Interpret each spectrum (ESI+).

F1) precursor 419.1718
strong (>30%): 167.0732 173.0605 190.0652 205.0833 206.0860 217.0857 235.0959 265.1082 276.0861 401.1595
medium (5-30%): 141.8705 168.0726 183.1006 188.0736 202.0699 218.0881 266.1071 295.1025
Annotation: C20H24FN4O5+ fits the precursor and fragments; [M+H]+ of C20H23FN4O5. Structure not assigned. Eluted at 3.0 min.

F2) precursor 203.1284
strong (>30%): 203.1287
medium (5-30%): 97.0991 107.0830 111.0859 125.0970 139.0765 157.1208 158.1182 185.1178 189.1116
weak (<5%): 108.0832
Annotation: C10H19O4+; most likely C10H18O4 as [M+H]+. No structure assigned. Eluted at 3.9 min.
Chance of each structure for C10H18O4 [M+H]+: COC(=O)CCCCCCCC(=O)O (0.45); Sebacic acid, O=C(O)CCCCCCCCC(=O)O (0.21); none of these (0.34)

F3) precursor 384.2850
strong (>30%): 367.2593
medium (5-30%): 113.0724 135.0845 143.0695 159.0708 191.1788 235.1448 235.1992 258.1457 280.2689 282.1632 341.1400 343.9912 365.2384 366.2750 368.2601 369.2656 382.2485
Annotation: The ion is C20H38N3O4+. Eluted at 5.2 min.

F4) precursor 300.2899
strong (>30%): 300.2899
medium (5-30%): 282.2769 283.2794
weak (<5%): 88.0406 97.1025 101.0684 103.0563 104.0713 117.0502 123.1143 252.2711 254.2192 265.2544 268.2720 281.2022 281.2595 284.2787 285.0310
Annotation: C18H38NO2+; most likely C18H37NO2 as [M+H]+. No structure assigned. Eluted at 5.5 min.

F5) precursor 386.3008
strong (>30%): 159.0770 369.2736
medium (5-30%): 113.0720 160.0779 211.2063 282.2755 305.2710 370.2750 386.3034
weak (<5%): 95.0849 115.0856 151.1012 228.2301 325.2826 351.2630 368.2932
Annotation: [M+H]+ of C20H39N3O4. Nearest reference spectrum Citrulline-C14:0, CCCCCCCCCCCCCC(=O)NC(CCCNC(N)=O)C(=O)O; the fit is partial, so an isomer is as likely. Branching and double-bond position are not determined by this spectrum. Eluted at 5.6 min.

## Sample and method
Sample origin: Homo sapiens
Instrument: maXis
Preparation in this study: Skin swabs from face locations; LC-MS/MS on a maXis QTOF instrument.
Material: facial skin swab
Treatment: Colgate facial cleanser
Time: day 14, 0 hours after use
Study: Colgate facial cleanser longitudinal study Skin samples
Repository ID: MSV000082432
